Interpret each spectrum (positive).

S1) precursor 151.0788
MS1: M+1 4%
69.0700:999[C5H9+ (loss of CH6O2S)] 133.0683:281[C6H13OS+ (loss of H2O)] 87.0806:232[C5H11O+ (loss of CH4OS)] 151.0778:116[C6H15O2S+ (precursor)] 123.0636:115 95.0686:97 107.0686:51 89.0597:42[C4H9O2+ (loss of C2H6S)] 94.0654:39
Call: C6H15O2S+; most likely C6H14O2S as [M+H]+. No structure assigned. (p = 0.98). RT = 6.3 min Collision energy 30.
Structure candidates for C6H14O2S [M+H]+, most likely first: 5-methylsulfinylpentan-1-ol, CS(=O)CCCCCO: 0.22 | CC(O)CC(C)S(C)=O (in silico): 0.03 | not listed: 0.75

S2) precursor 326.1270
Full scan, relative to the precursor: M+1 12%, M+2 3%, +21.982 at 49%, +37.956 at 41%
164.0741:999[C6H14NO2S+] 100.0758:735[C5H10NO+] 82.0652:359[C5H8N+] 146.0634:206[C6H12NOS+] 87.0265:205[C4H7S+] 99.0265:188[C5H7S+] 94.0653:75[C6H8N+] 55.0546:65[C4H7+] 61.0109:64[C2H5S+] 98.0601:61[C5H8NO+] 101.0422:52[C5H9S+] 83.0491:52[C5H7O+] 81.0335:49[C5H5O+] 85.0286:42[C4H5O2+]
Call: C12H24NO7S+; most likely C12H23NO7S as [M+H]+. No structure assigned. Class: Organooxygen compounds. (p = 0.98). RT = 6.3 min Collision energy 30.

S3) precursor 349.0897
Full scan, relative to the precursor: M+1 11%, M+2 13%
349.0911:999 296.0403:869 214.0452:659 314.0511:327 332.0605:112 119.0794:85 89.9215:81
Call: Not annotated. RT = 6.4 min Collision energy 30.

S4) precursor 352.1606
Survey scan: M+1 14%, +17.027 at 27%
105.0184:999[C3H5O4+] 127.0391:966[C6H7O3+] 145.0497:879[C6H9O4+] 69.0700:844[C5H9+] 85.0286:659[C4H5O2+] 231.0501:409 97.0286:375[C5H5O2+] 249.0607:239[C9H13O8+] 87.0078:195[C3H3O3+] 159.0288:170[C6H7O5+] 109.0285:168[C6H5O2+] 69.0336:122[C4H5O+] 99.0444:93[C5H7O2+] 86.0966:66 81.0336:65[C5H5O+] 189.0392:58[C7H9O6+]
Call: C14H26NO9+; most likely C14H22O9 as [M+NH4]+. No structure assigned. (p = 0.99). RT = 6.4 min Collision energy 30.
Structure candidates for C14H22O9 [M+NH4]+, most likely first: CC(C)=CCOC1OC(COC(=O)CC(=O)O)C(O)C(O)C1O (in silico): 0.10 | C=CC(C)(C)OC1OC(COC(=O)CC(=O)O)C(O)C(O)C1O (in silico): 0.04 | not listed: 0.86

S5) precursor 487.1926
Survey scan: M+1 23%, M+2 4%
308.1131:999[C15H18NO6+] 130.0653:904[C9H8N+] 262.1076:763[C14H16NO4+] 244.0970:639[C14H14NO3+] 85.0285:77[C4H5O2+] 172.0758:56[C11H10NO+] 226.0865:45[C14H12NO2+] 118.0653:40 184.0761:35 97.0285:33 198.0917:32
Call: Composition C21H31N2O11+; not identified further. (p = 1.00). RT = 6.3 min Collision energy 30.

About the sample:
Source: Arabidopsis thaliana
Mass spectrometer: Thermo Q Exactive HF hybrid Orbitrap
Material: plant tissue
Method: HILIC amide, positive mode
Data set: Arabidopsis Nit1 knockout metabolomics
